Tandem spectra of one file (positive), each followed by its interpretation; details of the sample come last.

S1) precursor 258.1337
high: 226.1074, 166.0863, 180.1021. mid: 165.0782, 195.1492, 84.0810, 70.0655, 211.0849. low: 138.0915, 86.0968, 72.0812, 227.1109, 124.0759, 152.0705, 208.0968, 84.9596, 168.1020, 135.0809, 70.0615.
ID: Ion formula probably C12H20NO5+. Retention 1.0 min.
Peak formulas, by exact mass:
  70.0655 = C4H8N+
  72.0812 = C4H10N+
  84.0810 = C5H10N+
  86.0968 = C5H12N+
  138.0915 = C8H12NO+
  165.0782 = C9H11NO2+•
  166.0863 = C9H12NO2+ loss of C3H8O3
  180.1021 = C10H14NO2+ loss of C2H6O3
  226.1074 = C11H16NO4+ loss of CH4O

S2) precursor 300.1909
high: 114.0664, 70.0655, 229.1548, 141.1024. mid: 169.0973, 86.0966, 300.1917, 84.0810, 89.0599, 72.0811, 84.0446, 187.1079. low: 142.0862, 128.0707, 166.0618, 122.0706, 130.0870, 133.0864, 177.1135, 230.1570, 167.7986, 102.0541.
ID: Likely formula C14H25N3O4 ([M+H]+, ion C14H26N3O4+). Retention 1.1 min.
Peak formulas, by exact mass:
  70.0655 = C4H8N+
  72.0811 = C4H10N+
  84.0446 = C4H6NO+
  84.0810 = C5H10N+
  86.0966 = C5H12N+
  114.0664 = C4H8N3O+
  141.1024 = C7H13N2O+
  142.0862 = C7H12NO2+
  169.0973 = C8H13N2O2+
  187.1079 = C8H15N2O3+
  229.1548 = C11H21N2O3+ loss of C3H5NO
  300.1917 = C14H26N3O4+ (precursor)

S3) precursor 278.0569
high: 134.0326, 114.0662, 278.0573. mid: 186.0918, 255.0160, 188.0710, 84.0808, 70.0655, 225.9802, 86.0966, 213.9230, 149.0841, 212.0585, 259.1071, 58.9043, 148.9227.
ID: Likely formula C10H13N3O3S ([M+Na]+, ion C10H13N3NaO3S+). Retention 1.2 min.
Peak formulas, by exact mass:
  70.0655 = C4H8N+
  84.0808 = C5H10N+
  114.0662 = C4H8N3O+
  134.0326 = C4H5N3NaO+
  278.0573 = C10H13N3NaO3S+ (precursor)
Ranked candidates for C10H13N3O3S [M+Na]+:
  C=C1C(O)C(CO)SC1n1ccc(N)nc1=O: 0.16
  C=C1C(S)C(CO)OC1n1ccc(N)nc1=O: 0.03
  none of these: 0.81

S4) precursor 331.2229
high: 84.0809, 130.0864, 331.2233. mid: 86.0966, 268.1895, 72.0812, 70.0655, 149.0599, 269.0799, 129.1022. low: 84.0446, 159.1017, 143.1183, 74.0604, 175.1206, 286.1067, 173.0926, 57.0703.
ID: Likely formula C16H30N2O5 ([M+H]+, ion C16H31N2O5+). Class: Carboxylic acids and derivatives. Retention 1.2 min.
Peak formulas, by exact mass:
  70.0655 = C4H8N+
  72.0812 = C4H10N+
  84.0446 = C4H6NO+
  84.0809 = C5H10N+
  86.0966 = C5H12N+
  129.1022 = C6H13N2O+
  130.0864 = C6H12NO2+
  149.0599 = C9H9O2+
  331.2233 = C16H31N2O5+ (precursor)
Ranked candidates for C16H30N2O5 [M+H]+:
  NC(CCCCNC(=O)CCCCCCCCC(=O)O)C(=O)O (in silico): 0.12
  NCCCCC(NC(=O)CCCCCCCCC(=O)O)C(=O)O (in silico): 0.07
  none of these: 0.81

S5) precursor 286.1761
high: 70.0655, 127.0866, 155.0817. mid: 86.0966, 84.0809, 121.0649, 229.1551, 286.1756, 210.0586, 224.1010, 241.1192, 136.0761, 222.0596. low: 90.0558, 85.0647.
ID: Likely formula C13H23N3O4 ([M+H]+, ion C13H24N3O4+). Retention 1.2 min.
Peak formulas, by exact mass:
  70.0655 = C4H8N+
  84.0809 = C5H10N+
  85.0647 = C5H9O+
  86.0966 = C5H12N+
  90.0558 = C3H8NO2+
  121.0649 = C8H9O+
  127.0866 = C6H11N2O+
  136.0761 = C8H10NO+
  155.0817 = C7H11N2O2+
  229.1551 = C11H21N2O3+ loss of C2H3NO
  241.1192 = C11H17N2O4+ loss of C2H7N
  286.1756 = C13H24N3O4+ (precursor)
Ranked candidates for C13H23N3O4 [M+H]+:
  Gly-Pro-Ile, CCC(C)C(NC(=O)C1CCCN1C(=O)CN)C(=O)O: 0.15
  Gly-Pro-Leu, CC(C)CC(NC(=O)C1CCCN1C(=O)CN)C(=O)O: 0.10
  none of these: 0.75

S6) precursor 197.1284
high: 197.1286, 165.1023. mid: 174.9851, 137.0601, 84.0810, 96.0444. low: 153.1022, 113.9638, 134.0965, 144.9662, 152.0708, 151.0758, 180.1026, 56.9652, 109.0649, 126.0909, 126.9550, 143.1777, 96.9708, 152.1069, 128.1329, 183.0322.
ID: The ion is C10H17N2O2+. Retention 1.3 min.
Peak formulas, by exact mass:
  84.0810 = C5H10N+
  96.0444 = C5H6NO+
  109.0649 = C7H9O+ loss of C3H8N2O
  126.0909 = C7H12NO+ loss of C3H5NO
  134.0965 = C9H12N+ loss of CH5NO2
  137.0601 = C8H9O2+ loss of C2H8N2
  151.0758 = C9H11O2+ loss of CH6N2
  152.0708 = C8H10NO2+ loss of C2H7N
  152.1069 = C9H14NO+ loss of CH3NO
  153.1022 = C8H13N2O+ loss of C2H4O
  165.1023 = C9H13N2O+ loss of CH4O
  180.1026 = C10H14NO2+ loss of NH3
  197.1286 = C10H17N2O2+ (precursor)

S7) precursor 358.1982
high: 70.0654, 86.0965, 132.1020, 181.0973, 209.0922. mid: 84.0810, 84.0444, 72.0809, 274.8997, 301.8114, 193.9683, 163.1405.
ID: Likely formula C16H27N3O6 ([M+H]+, ion C16H28N3O6+). Retention 1.4 min.
Peak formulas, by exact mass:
  70.0654 = C4H8N+
  72.0809 = C4H10N+
  84.0444 = C4H6NO+
  84.0810 = C5H10N+
  86.0965 = C5H12N+
  132.1020 = C6H14NO2+
  181.0973 = C9H13N2O2+
  209.0922 = C10H13N2O3+
Ranked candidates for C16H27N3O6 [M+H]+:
  Glu-Pro-Ile, CCC(C)C(NC(=O)C1CCCN1C(=O)C(N)CCC(=O)O)C(=O)O: 0.15
  Glu-Pro-Leu, CC(C)CC(NC(=O)C1CCCN1C(=O)C(N)CCC(=O)O)C(=O)O: 0.08
  Glu-Ile-Pro, CCC(C)C(NC(=O)C(N)CCC(=O)O)C(=O)N1CCCC1C(=O)O: 0.06
  none of these: 0.71

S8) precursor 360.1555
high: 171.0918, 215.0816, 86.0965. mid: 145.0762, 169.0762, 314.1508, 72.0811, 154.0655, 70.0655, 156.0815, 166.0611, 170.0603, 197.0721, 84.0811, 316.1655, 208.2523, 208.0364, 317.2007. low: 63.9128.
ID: Likely formula C18H21N3O5 ([M+H]+, ion C18H22N3O5+). Retention 1.4 min.
Peak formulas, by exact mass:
  70.0655 = C4H8N+
  72.0811 = C4H10N+
  84.0811 = C5H10N+
  86.0965 = C5H12N+
  145.0762 = C9H9N2+
  154.0655 = C11H8N+
  156.0815 = C11H10N+
  166.0611 = C7H8N3O2+
  169.0762 = C11H9N2+
  170.0603 = C11H8NO+
  171.0918 = C11H11N2+
  197.0721 = C12H9N2O+
  215.0816 = C12H11N2O2+
  314.1508 = C17H20N3O3+ loss of CH2O2
  316.1655 = C17H22N3O3+ loss of CO2
Ranked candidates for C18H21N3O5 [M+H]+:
  CC(C)C(NC(=O)C1Cc2c([nH]c3ccccc23)C(C(=O)O)N1)C(=O)O (in silico): 0.10
  none of these: 0.90

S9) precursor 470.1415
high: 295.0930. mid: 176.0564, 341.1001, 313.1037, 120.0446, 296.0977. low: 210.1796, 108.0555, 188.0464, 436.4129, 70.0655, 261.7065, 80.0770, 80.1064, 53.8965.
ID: Likely formula C20H19N7O7 ([M+H]+, ion C20H20N7O7+). Class: Carboxylic acids and derivatives. Retention 1.4 min.
Peak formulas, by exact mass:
  120.0446 = C7H6NO+
  341.1001 = C15H13N6O4+
Ranked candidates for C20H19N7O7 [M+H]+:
  N=c1nc(O)c2nc(CN(C=O)c3ccc(C(=O)NC(CCC(=O)O)C(=O)O)cc3)cnc2[nH]1: 0.45
  none of these: 0.55

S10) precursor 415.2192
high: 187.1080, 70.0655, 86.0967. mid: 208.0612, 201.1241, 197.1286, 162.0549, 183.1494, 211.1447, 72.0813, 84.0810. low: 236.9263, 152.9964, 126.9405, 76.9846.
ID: Likely formula C18H30N4O7 ([M+H]+, ion C18H31N4O7+). Retention 1.5 min.
Peak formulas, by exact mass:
  70.0655 = C4H8N+
  72.0813 = C4H10N+
  84.0810 = C5H10N+
  86.0967 = C5H12N+
  162.0549 = C9H8NO2+
  183.1494 = C10H19N2O+
  187.1080 = C8H15N2O3+
  197.1286 = C10H17N2O2+
  201.1241 = C9H17N2O3+
  208.0612 = C10H10NO4+
  211.1447 = C11H19N2O2+

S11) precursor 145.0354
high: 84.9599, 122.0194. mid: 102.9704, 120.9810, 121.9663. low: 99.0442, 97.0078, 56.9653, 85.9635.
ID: No annotation. Retention 1.5 min.

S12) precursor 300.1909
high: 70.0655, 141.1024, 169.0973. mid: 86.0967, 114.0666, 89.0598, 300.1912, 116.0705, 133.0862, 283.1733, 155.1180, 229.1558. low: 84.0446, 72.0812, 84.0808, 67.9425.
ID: Likely formula C14H25N3O4 ([M+H]+, ion C14H26N3O4+). Class: Carboxylic acids and derivatives. Retention 1.6 min.
Peak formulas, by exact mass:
  70.0655 = C4H8N+
  72.0812 = C4H10N+
  84.0446 = C4H6NO+
  84.0808 = C5H10N+
  86.0967 = C5H12N+
  114.0666 = C4H8N3O+
  116.0705 = C5H10NO2+
  141.1024 = C7H13N2O+
  155.1180 = C8H15N2O+
  169.0973 = C8H13N2O2+
  229.1558 = C11H21N2O3+ loss of C3H5NO
  300.1912 = C14H26N3O4+ (precursor)
Ranked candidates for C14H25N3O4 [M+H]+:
  Ala-Ile-Pro, CCC(C)C(NC(=O)C(C)N)C(=O)N1CCCC1C(=O)O: 0.20
  Ala-Leu-Pro, CC(C)CC(NC(=O)C(C)N)C(=O)N1CCCC1C(=O)O: 0.07
  none of these: 0.73

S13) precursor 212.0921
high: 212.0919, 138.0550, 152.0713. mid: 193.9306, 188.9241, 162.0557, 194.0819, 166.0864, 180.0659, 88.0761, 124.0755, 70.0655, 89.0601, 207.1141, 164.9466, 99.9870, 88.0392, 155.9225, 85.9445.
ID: The ion is C10H14NO4+. Retention 1.6 min.
Peak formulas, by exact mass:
  70.0655 = C4H8N+
  88.0392 = C3H6NO2+
  88.0761 = C4H10NO+
  89.0601 = C4H9O2+
  124.0755 = C7H10NO+ loss of C3H4O3
  138.0550 = C7H8NO2+ loss of C3H6O2
  152.0713 = C8H10NO2+ loss of C2H4O2
  162.0557 = C9H8NO2+ loss of CH6O2
  166.0864 = C9H12NO2+ loss of CH2O2
  180.0659 = C9H10NO3+ loss of CH4O
  194.0819 = C10H12NO3+ loss of H2O
  212.0919 = C10H14NO4+ (precursor)

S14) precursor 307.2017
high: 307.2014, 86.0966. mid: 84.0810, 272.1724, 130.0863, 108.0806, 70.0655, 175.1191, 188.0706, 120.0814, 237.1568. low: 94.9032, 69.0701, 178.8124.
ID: The ion is C17H27N2O3+. Retention 1.6 min.
Peak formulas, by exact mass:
  69.0701 = C5H9+
  70.0655 = C4H8N+
  84.0810 = C5H10N+
  86.0966 = C5H12N+
  108.0806 = C7H10N+
  120.0814 = C8H10N+
  130.0863 = C6H12NO2+
  307.2014 = C17H27N2O3+ (precursor)

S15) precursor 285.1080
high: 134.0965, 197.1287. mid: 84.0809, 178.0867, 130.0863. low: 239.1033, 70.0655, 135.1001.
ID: C12H17N2O6+ fits the precursor and fragments; [M+H]+ of C12H16N2O6. Structure not assigned. Retention 1.7 min.
Peak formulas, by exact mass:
  84.0809 = C5H10N+
  130.0863 = C6H12NO2+
  134.0965 = C9H12N+
  178.0867 = C10H12NO2+
  197.1287 = C10H17N2O2+ loss of C2O4
  239.1033 = C11H15N2O4+ loss of CH2O2

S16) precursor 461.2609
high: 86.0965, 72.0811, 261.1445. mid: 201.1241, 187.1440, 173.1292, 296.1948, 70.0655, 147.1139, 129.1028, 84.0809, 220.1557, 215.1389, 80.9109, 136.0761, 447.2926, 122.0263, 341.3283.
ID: Likely formula C20H36N4O8 ([M+H]+, ion C20H37N4O8+). Class: Polypeptides. Retention 1.9 min.
Peak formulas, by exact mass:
  70.0655 = C4H8N+
  72.0811 = C4H10N+
  84.0809 = C5H10N+
  86.0965 = C5H12N+
  129.1028 = C6H13N2O+
  136.0761 = C8H10NO+
  147.1139 = C6H15N2O2+
  173.1292 = C8H17N2O2+
  187.1440 = C9H19N2O2+
  201.1241 = C9H17N2O3+
  215.1389 = C10H19N2O3+
  261.1445 = C11H21N2O5+
Ranked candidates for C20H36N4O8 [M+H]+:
  CC(C)CC(NC(=O)C(NC(=O)C(N)C(C)C)C(C)O)C(=O)NC(CCC(=O)O)C(=O)O (in silico): 0.12
  CCC(C)C(NC(=O)C(NC(=O)C(N)C(C)C)C(C)O)C(=O)NC(CCC(=O)O)C(=O)O (in silico): 0.03
  none of these: 0.85

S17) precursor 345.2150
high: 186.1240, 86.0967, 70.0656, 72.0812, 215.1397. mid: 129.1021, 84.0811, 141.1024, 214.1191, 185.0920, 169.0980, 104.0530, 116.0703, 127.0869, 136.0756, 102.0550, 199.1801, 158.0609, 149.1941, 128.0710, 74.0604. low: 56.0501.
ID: Likely formula C15H28N4O5 ([M+H]+, ion C15H29N4O5+). Retention 1.9 min.
Peak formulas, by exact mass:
  56.0501 = C3H6N+
  70.0656 = C4H8N+
  72.0812 = C4H10N+
  74.0604 = C3H8NO+
  84.0811 = C5H10N+
  86.0967 = C5H12N+
  102.0550 = C4H8NO2+
  116.0703 = C5H10NO2+
  127.0869 = C6H11N2O+
  128.0710 = C6H10NO2+
  129.1021 = C6H13N2O+
  136.0756 = C8H10NO+
  141.1024 = C7H13N2O+
  158.0609 = C10H8NO+
  169.0980 = C8H13N2O2+
  185.0920 = C8H13N2O3+
  186.1240 = C8H16N3O2+
  199.1801 = C11H23N2O+
  214.1191 = C9H16N3O3+
  215.1397 = C10H19N2O3+

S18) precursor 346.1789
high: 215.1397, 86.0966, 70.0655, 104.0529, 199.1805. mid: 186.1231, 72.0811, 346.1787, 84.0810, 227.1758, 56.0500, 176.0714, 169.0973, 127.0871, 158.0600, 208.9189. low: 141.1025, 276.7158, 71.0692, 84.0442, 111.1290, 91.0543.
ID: Likely formula C15H27N3O4S ([M+H]+, ion C15H28N3O4S+). Retention 1.9 min.
Peak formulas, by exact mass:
  56.0500 = C3H6N+
  70.0655 = C4H8N+
  72.0811 = C4H10N+
  84.0810 = C5H10N+
  86.0966 = C5H12N+
  104.0529 = C4H10NS+
  127.0871 = C6H11N2O+
  141.1025 = C7H13N2O+
  158.0600 = C10H8NO+
  169.0973 = C8H13N2O2+
  176.0714 = C10H10NO2+
  186.1231 = C8H16N3O2+
  199.1805 = C11H23N2O+
  215.1397 = C10H19N2O3+
  227.1758 = C12H23N2O2+
  346.1787 = C15H28N3O4S+ (precursor)
Ranked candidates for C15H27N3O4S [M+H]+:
  Met-Pro-Val, CSCCC(N)C(=O)N1CCCC1C(=O)NC(C(=O)O)C(C)C: 0.32
  none of these: 0.68

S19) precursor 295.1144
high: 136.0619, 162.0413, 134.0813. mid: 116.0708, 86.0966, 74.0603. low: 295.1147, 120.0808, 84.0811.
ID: Likely formula C11H14N6O4 ([M+H]+, ion C11H15N6O4+). Retention 1.9 min.
Peak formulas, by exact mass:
  74.0603 = C3H8NO+
  86.0966 = C5H12N+
  116.0708 = C5H10NO2+
  134.0813 = C5H12NO3+
  136.0619 = C5H6N5+
  162.0413 = C6H4N5O+
  295.1147 = C11H15N6O4+ (precursor)
Ranked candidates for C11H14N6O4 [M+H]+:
  COC(=O)C(NC(=O)Nc1ncnc2nc[nH]c12)C(C)O (in silico): 0.21
  none of these: 0.79

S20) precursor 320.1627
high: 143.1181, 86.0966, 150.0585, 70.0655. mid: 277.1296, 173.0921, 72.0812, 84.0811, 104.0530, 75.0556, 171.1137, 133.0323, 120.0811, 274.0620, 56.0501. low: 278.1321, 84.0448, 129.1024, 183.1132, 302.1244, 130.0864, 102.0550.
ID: Likely formula C13H25N3O4S ([M+H]+, ion C13H26N3O4S+). Retention 2.0 min.
Peak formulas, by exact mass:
  56.0501 = C3H6N+
  70.0655 = C4H8N+
  72.0812 = C4H10N+
  75.0556 = C2H7N2O+
  84.0811 = C5H10N+
  86.0966 = C5H12N+
  104.0530 = C4H10NS+
  120.0811 = C8H10N+
  133.0323 = C5H9O2S+
  143.1181 = C7H15N2O+
  150.0585 = C5H12NO2S+
  171.1137 = C8H15N2O2+
  173.0921 = C7H13N2O3+
Ranked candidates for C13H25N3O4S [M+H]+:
  Gly-Leu-Met, CSCCC(NC(=O)C(CC(C)C)NC(=O)CN)C(=O)O: 0.21
  Gly-Ile-Met, CCC(C)C(NC(=O)CN)C(=O)NC(CCSC)C(=O)O: 0.04
  none of these: 0.75
